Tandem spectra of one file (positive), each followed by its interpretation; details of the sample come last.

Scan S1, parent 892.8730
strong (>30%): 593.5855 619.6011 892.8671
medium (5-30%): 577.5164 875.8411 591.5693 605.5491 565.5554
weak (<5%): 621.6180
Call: Ion formula probably C57H114NO5+. Eluted at 11.6 min.
Annotated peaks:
- m/z 892.8671 precursor
- m/z 875.8411 C57H111O5+
- m/z 619.6011 C41H79O3+
- m/z 593.5855 C39H77O3+
- m/z 591.5693 C39H75O3+
- m/z 565.5554 C37H73O3+

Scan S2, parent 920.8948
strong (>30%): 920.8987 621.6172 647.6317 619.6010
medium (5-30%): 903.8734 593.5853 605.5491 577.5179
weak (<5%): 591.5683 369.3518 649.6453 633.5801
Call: Ion formula probably C59H118NO5+. Eluted at 11.9 min.
Annotated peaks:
- m/z 920.8987 precursor
- m/z 903.8734 C59H115O5+
- m/z 647.6317 C43H83O3+
- m/z 621.6172 C41H81O3+
- m/z 619.6010 C41H79O3+
- m/z 593.5853 C39H77O3+
- m/z 591.5683 C39H75O3+

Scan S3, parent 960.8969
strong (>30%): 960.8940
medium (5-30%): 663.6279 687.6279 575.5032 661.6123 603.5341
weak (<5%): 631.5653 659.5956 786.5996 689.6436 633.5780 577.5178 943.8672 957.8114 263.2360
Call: triacylglycerol; TG 58:2; C61H114O6; [M+NH4]+. Only the total of carbons and double bonds is known. Eluted at 11.4 min.
Annotated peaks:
- m/z 960.8940 precursor
- m/z 943.8672 C61H115O6+
- m/z 689.6436 C45H85O4+
- m/z 687.6279 C45H83O4+
- m/z 663.6279 C43H83O4+
- m/z 661.6123 C43H81O4+
- m/z 659.5956 C43H79O4+
- m/z 633.5780 C41H77O4+
- m/z 631.5653 C41H75O4+
- m/z 603.5341 C39H71O4+
- m/z 577.5178 C37H69O4+
- m/z 575.5032 C37H67O4+

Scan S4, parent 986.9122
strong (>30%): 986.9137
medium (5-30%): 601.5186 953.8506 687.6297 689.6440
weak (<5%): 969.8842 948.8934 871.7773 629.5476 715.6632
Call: triacylglycerol; TG 60:3; C63H116O6; [M+NH4]+. Eluted at 11.5 min.
Annotated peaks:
- m/z 986.9137 precursor
- m/z 969.8842 C63H117O6+
- m/z 948.8934 C60H118NO6+
- m/z 871.7773 C56H103O6+
- m/z 689.6440 C45H85O4+
- m/z 687.6297 C45H83O4+
- m/z 601.5186 C39H69O4+

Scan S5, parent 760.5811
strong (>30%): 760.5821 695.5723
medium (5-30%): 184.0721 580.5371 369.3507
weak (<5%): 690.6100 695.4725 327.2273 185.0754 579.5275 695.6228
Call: PC 34:1, C42H82NO8P, [M+H]+; phosphatidylcholine by its class-specific fragments. Eluted at 11.5 min.
Annotated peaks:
- m/z 760.5821 precursor
- m/z 369.3507 C27H45+
- m/z 327.2273 C15H36O5P+
- m/z 184.0721 C5H15NO4P+

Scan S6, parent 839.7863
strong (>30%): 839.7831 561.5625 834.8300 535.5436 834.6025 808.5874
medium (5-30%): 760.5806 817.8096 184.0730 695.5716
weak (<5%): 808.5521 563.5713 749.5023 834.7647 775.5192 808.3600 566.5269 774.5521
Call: No annotation. Eluted at 11.5 min.

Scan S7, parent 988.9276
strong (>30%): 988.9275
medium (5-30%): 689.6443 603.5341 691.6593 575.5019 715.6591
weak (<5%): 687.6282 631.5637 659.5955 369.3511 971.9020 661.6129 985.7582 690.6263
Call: [M+NH4]+ of TG 60:2, C63H118O6 (rule-based lipid annotation). Only the total of carbons and double bonds is known. Eluted at 11.7 min.
Annotated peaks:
- m/z 988.9275 precursor
- m/z 971.9020 C63H119O6+
- m/z 715.6591 C47H87O4+
- m/z 691.6593 C45H87O4+
- m/z 689.6443 C45H85O4+
- m/z 687.6282 C45H83O4+
- m/z 659.5955 C43H79O4+
- m/z 631.5637 C41H75O4+
- m/z 603.5341 C39H71O4+
- m/z 575.5019 C37H67O4+
- m/z 369.3511 C27H45+

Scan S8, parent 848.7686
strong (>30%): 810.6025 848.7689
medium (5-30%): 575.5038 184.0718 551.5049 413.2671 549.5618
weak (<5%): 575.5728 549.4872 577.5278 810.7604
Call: triacylglycerol; TG 50:2; C53H98O6; [M+NH4]+. Eluted at 11.6 min.
Annotated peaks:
- m/z 848.7689 precursor
- m/z 575.5728 C39H75O2+
- m/z 575.5038 C37H67O4+
- m/z 551.5049 C35H67O4+
- m/z 549.5618 C37H73O2+
- m/z 549.4872 C35H65O4+

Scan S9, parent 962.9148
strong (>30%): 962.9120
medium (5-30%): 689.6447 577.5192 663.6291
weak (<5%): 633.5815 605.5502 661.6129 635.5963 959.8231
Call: Level 3: TG 58:1 | C61H116O6 | [M+NH4]+. Eluted at 11.7 min.
Annotated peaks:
- m/z 962.9120 precursor
- m/z 689.6447 C45H85O4+
- m/z 663.6291 C43H83O4+
- m/z 661.6129 C43H81O4+
- m/z 633.5815 C41H77O4+
- m/z 605.5502 C39H73O4+
- m/z 577.5192 C37H69O4+

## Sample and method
Organism: Mus musculus
Preparation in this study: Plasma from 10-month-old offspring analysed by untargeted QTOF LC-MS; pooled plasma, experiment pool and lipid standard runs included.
Sample metadata: treatment: maternal control diet, no BPA; material: plasma; time: 10 months
Title: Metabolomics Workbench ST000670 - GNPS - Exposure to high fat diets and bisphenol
